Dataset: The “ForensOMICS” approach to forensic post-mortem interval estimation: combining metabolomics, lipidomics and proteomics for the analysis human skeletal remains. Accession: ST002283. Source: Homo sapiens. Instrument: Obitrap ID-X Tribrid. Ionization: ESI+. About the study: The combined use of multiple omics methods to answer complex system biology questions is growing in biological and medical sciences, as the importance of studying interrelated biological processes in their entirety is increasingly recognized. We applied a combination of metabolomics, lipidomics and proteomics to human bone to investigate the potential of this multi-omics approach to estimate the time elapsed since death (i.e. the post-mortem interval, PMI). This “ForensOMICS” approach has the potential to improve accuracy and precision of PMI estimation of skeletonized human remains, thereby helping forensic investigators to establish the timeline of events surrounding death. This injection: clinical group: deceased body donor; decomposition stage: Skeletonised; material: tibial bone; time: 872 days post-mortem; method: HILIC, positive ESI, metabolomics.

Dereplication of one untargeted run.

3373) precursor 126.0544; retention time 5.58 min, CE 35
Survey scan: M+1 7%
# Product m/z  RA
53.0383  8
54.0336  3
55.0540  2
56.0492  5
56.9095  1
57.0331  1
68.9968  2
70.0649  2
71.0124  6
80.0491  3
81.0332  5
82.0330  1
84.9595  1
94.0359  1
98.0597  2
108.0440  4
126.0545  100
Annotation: Fragments: 81.0332 C5H5O+, 71.0124 C3H3O2+, 53.0383 C4H5+. Ion C6H8NO2+, likely [M+H]+ of C6H7NO2; structure open. (p = 0.98).
Structure candidates for C6H7NO2 [M+H]+, most likely first: 2-methyl-4H-1,4-oxazepin-5-one, CC1=CNC(=O)C=CO1, p=6%; Cc1occc(=O)c1N (in silico), p=4%; Cc1c(N)occc1=O (in silico), p=3%; none of these, p=87%

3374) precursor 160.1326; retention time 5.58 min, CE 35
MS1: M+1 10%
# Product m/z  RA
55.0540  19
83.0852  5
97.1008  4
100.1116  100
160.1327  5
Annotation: Peaks explained: 100.1116 C6H14N+, 83.0852 C6H11+, 55.0540 C4H7+. Ion formula C8H18NO2+; adduct and structure open. (p = 1.00)

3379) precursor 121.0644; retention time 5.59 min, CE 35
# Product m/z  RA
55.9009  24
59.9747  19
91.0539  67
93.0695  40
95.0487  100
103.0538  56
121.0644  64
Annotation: Fragments: 95.0487 C6H7O+, 91.0539 C7H7+. Ion formula C8H9O+; adduct and structure open. (p = 1.00)

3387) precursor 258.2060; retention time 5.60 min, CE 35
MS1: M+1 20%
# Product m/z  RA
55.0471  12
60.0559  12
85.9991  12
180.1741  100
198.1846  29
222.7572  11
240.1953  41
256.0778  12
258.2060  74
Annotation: Assigned ions: 240.1953 C14H26NO2+, 180.1741 C12H22N+. Ion C14H28NO3+, likely [M+H]+ of C14H27NO3; structure open. (p = 0.83).
Structure candidates for C14H27NO3 [M+H]+, most likely first: 12-acetamidododecanoic acid, CC(=O)NCCCCCCCCCCCC(=O)O, p=14%; N-(12-hydroxy-10-oxododecyl)acetamide, CC(=O)NCCCCCCCCCC(=O)CCO, p=7%; none of these, p=79%

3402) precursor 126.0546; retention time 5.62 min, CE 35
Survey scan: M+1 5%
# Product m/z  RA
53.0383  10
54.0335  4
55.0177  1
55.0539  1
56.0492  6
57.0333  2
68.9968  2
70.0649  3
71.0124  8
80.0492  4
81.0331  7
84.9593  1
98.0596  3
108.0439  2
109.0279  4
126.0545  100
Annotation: Main product ions: 109.0279 C6H5O2+, 81.0331 C5H5O+, 71.0124 C3H3O2+, 56.0492 C3H6N+, 54.0335 C3H4N+, 53.0383 C4H5+. Ion C6H8NO2+, likely [M+H]+ of C6H7NO2; structure open. (p = 0.99).
Structure candidates for C6H7NO2 [M+H]+, most likely first: 2-methyl-4H-1,4-oxazepin-5-one, CC1=CNC(=O)C=CO1, p=6%; Cc1occc(=O)c1N (in silico), p=4%; Cc1c(N)occc1=O (in silico), p=3%; none of these, p=87%

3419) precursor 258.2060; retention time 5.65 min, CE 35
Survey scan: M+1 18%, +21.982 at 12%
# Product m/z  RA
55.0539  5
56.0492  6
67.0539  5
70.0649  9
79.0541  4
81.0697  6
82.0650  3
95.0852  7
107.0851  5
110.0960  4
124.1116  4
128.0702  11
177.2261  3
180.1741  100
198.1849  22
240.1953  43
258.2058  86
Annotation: Ion C14H28NO3+, likely [M+H]+ of C14H27NO3; structure open. Likely class: Carboxylic acids and derivatives. (p = 0.96)

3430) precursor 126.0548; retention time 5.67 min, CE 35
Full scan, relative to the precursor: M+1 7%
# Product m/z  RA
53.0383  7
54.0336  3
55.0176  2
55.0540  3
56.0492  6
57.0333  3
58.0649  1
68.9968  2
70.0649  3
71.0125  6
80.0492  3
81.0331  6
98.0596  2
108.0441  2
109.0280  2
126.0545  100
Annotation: Ion C6H8NO2+, likely [M+H]+ of C6H7NO2; structure open. (p = 0.99).
Structure candidates for C6H7NO2 [M+H]+, most likely first: 2-methyl-4H-1,4-oxazepin-5-one, CC1=CNC(=O)C=CO1, p=6%; Cc1occc(=O)c1N (in silico), p=4%; Cc1c(N)occc1=O (in silico), p=3%; none of these, p=87%

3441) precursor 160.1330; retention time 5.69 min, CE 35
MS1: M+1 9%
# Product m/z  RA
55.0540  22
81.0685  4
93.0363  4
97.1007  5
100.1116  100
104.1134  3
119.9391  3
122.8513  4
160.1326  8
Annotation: Main product ions: 100.1116 C6H14N+, 97.1007 C7H13+, 55.0540 C4H7+. Ion formula C8H18NO2+; adduct and structure open. (p = 1.00)

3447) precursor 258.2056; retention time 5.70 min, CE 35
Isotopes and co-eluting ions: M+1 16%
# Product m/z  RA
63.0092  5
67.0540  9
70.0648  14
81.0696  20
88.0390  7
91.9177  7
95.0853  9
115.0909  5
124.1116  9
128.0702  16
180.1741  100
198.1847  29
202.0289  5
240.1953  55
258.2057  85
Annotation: Fragment formulas: 240.1953 C14H26NO2+, 198.1847 C12H24NO+, 180.1741 C12H22N+. Ion C14H28NO3+, likely [M+H]+ of C14H27NO3; structure open. (p = 0.96)

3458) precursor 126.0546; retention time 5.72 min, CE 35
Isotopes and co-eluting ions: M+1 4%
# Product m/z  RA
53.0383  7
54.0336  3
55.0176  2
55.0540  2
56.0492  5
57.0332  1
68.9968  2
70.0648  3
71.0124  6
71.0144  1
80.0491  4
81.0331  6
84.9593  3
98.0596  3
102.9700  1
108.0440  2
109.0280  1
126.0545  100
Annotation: Ion formula C6H8NO2+; adduct and structure open. (p = 1.00)

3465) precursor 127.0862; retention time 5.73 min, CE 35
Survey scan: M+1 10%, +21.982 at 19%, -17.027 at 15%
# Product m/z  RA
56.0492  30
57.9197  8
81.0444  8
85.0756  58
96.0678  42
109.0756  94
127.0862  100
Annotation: Main product ions: 109.0756 C6H9N2+, 85.0756 C4H9N2+, 56.0492 C3H6N+. Ion C6H11N2O+, likely [M+H]+ of C6H10N2O; structure open. (p = 0.74)

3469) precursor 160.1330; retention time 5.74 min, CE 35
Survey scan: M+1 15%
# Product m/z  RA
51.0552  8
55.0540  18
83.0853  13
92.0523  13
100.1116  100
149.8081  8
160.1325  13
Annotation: Peaks explained: 100.1116 C6H14N+, 83.0853 C6H11+, 55.0540 C4H7+. Ion formula C8H18NO2+; adduct and structure open. (p = 1.00)
